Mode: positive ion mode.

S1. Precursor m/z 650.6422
strong (>30%): 264.2703 [C18H34N+] 282.2789 [C18H36NO+]
medium (5-30%): 265.2737 108.0913 358.3671 [C22H48NO2+] 648.4399 392.3892 [C26H50NO+] 247.2346 266.2921 212.2112 343.0345 161.1233 647.4462 537.3992 569.9805 80.9473 252.2672 [C17H34N+] 253.2849
Annotation: Cer 18:1;O2/24:0, C42H83NO3, [M+H]+; ceramide by its class-specific fragments. Eluted at 758 s.

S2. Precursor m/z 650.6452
strong (>30%): 264.2690 [C18H34N+] 282.2779 [C18H36NO+]
medium (5-30%): 253.2715 632.6339 [C42H82NO2+ (H2O lost)] 648.4343 272.9761 263.2540 252.2780 253.3094 264.3120 286.9613 292.3001 [C20H38N+] 241.0716 648.9675 237.1065 283.2838 97.0838 282.1795
Annotation: [M+H]+ of Cer 18:1;O2/24:0, C42H83NO3 (rule-based lipid annotation). Eluted at 750 s.

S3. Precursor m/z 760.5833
strong (>30%): 184.0726 [C5H15NO4P+]
medium (5-30%): 520.3163 112.9241 519.3345 365.2681 [C22H37O4+] 120.0788 496.3269 244.1277 131.0009 185.0817 [C9H13O4+] 486.2767 279.1227 [C15H19O5+] 446.0493 760.5894 [precursor] 186.0775 272.1855 [C14H26NO4+] 379.3196 [C24H43O3+] 104.1085
Annotation: PC 34:1, C42H82NO8P, [M+H]+; phosphatidylcholine by its class-specific fragments. Eluted at 404 s.

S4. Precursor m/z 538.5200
strong (>30%): 264.2691 [C18H34N+] 282.2812 [C18H36NO+] 397.3631 265.2743
medium (5-30%): 256.2594 522.5252 89.0600 398.3843 107.0889 95.0866 [C7H11+] 179.1232 285.1895 335.2545 352.3294 535.3409 123.0815 [C8H11O+] 229.0675 340.3474
Annotation: Fragments are those of a ceramide. Mass fits Cer 18:1;O2/16:0, C34H67NO3, as [M+H]+. Eluted at 525 s.

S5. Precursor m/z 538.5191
strong (>30%): 264.2674 [C18H34N+] 282.2790 [C18H36NO+]
medium (5-30%): 265.2743 247.2400 [C18H31+] 283.2838 311.2939 [C20H39O2+] 381.8008 252.2719 324.3057 266.2739 103.0767 [C5H11O2+] 426.8017 205.1010 236.1859 110.0956 [C7H12N+] 281.2959 300.3165 89.9381
Annotation: Lipid: Cer 18:1;O2/16:0 (C34H67NO3, [M+H]+). Eluted at 722 s.

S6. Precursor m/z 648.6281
strong (>30%): 264.2663 282.2813 [C18H36NO+] 265.2749
medium (5-30%): 252.2679 [C17H34N+] 262.2520 [C18H32N+] 645.4615 646.4690 148.0850 630.6144 [C42H80NO2+ (H2O lost)] 323.2897 268.3027 325.1510 480.2321 125.1297 241.0157 646.5586 608.7388 95.0865 [C7H11+]
Annotation: Head-group and chain ions give ceramide: Cer 18:1;O2/24:1, C42H81NO3, [M+H]+. Double-bond positions are not determined. Eluted at 642 s.

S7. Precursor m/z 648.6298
strong (>30%): 264.2678 [C18H34N+]
medium (5-30%): 282.2809 [C18H36NO+] 252.2685 [C17H34N+] 265.2672 283.2831 242.2797 320.2946 [C21H38NO+] 632.6277 549.4884 262.2538 [C18H32N+] 243.1562 97.0661 [C6H9O+] 279.2253
weak (<5%): 132.1042 247.2369 264.1545 628.6251 630.3257
Annotation: ceramide; Cer 18:1;O2/24:1; C42H81NO3; [M+H]+. Eluted at 765 s.

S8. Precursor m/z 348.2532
strong (>30%): 233.1906 [C16H25O+] 217.1577 [C15H21O+] 234.1941
medium (5-30%): 333.0083 182.1177 [C10H16NO2+] 161.0974 [C11H13O+] 235.2031 213.0798 63.9820 201.1245 136.1140 185.1319 [C14H17+] 277.2157 [C18H29O2+ (C3H5NO lost)] 110.0693 178.1320 301.0264 273.8928 156.9413
Annotation: The ion is C21H34NO3+. (p = 0.94). Eluted at 294 s.

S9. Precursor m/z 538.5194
strong (>30%): 264.2693 [C18H34N+] 282.2809 [C18H36NO+]
medium (5-30%): 265.2739 270.1394 143.0941 100.0778 283.2917 285.2970 212.1295 82.0679 86.9139 299.3049 244.7585 311.2907 351.1439 403.3354 285.1895 495.2610
Annotation: Cer 18:1;O2/16:0, C34H67NO3, [M+H]+; ceramide by its class-specific fragments. Eluted at 562 s.

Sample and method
Source given for the study: Homo sapiens
Mass spectrometer: maXis
Preparation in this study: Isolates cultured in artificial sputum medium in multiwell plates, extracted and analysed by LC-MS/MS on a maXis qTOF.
Material: culture
Medium: artificial sputum medium
Data set: CF Strains ASM Media
MassIVE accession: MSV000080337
